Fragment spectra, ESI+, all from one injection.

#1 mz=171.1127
strong (>30%): 69.0698 [C5H9+ loss of C3H6N2O2] 72.0445 [C3H6NO+ loss of C5H9NO] 86.0966 [C5H12N+ loss of C3H3NO2] 97.0651 [C6H9O+ loss of C2H6N2O] 98.0965 [C6H12N+ loss of C2H3NO2] 114.0916 [C6H12NO+ loss of C2H3NO] 169.0763
medium (5-30%): 70.0289 [C3H4NO+ loss of C5H11NO] 70.0650 [C4H8N+ loss of C4H7NO2] 72.0805 [C4H10N+ loss of C4H5NO2] 75.0553 [C2H7N2O+ loss of C6H8O] 79.0541 [C6H7+ loss of C2H8N2O2] 82.0649 [C5H8N+ loss of C3H7NO2] 84.0447 [C4H6NO+ loss of C4H9NO] 84.9597 87.0557 [C3H7N2O+ loss of C5H8O] 88.0137 95.0500 [C6H7O+ loss of C2H8N2O] 96.0444 [C5H6NO+ loss of C3H9NO] 99.0999 104.0089 107.0489 [C7H7O+ loss of CH8N2O] 108.0814 [C7H10N+ loss of CH5NO2] 108.9879 110.0607 [C6H8NO+ loss of C2H7NO] 114.0432 115.0513 [C4H7N2O2+ loss of C4H8] 115.0955 122.0199 124.0762 [C7H10NO+ loss of CH5NO] 126.0914 [C7H12NO+ loss of CH3NO] 130.0658 132.0044 143.1185 [C7H15N2O+ loss of CO] 171.1143 [C8H15N2O2+ (precursor)]
weak (<5%): 70.0737
Which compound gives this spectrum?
C8H15N2O2+; most likely C8H14N2O2 as [M+H]+. No structure assigned. Class: Carboxylic acids and derivatives. tR 362 s.
Possible structures for C8H14N2O2 [M+H]+ (probability): 3-(2-methylpropyl)piperazine-2,5-dione, CC(C)CC1NC(=O)CNC1=O: 10%; not listed: 90%

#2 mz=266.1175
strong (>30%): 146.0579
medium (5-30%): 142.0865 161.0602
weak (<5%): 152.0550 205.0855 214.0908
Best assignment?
Not annotated. tR 382 s.

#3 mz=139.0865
strong (>30%): 70.0651 [C4H8N+ loss of C3H3NO] 92.0496 [C6H6N+ loss of CH5NO] 120.0446
medium (5-30%): 65.0386 [C5H5+ loss of C2H6N2O] 93.0530 95.0607 96.0809 [C6H10N+ loss of HNCO] 108.0677 109.0763 112.0762 [C6H10NO+ loss of HCN] 121.0477 121.0763 [C7H9N2+ loss of H2O] 124.0757
weak (<5%): 68.0494 [C4H6N+ loss of C3H5NO] 81.0699 94.0653 [C6H8N+ loss of CH3NO] 97.0646 [C6H9O+ loss of CH2N2] 137.1075 139.0875 [C7H11N2O+ (precursor)]
Identity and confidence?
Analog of 4-Aminobenzamide (NC(=O)c1ccc(N)cc1); mass difference +2.0157, +H2. So [M+H]+ of C7H10N2O. The scaffold is a hypothesis. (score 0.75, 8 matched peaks). tR 295 s.

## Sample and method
Sample origin: Streptomyces
MS platform: maXis
Preparation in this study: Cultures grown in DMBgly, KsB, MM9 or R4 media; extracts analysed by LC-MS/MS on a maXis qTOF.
Strain: SW4
Medium: R4
Data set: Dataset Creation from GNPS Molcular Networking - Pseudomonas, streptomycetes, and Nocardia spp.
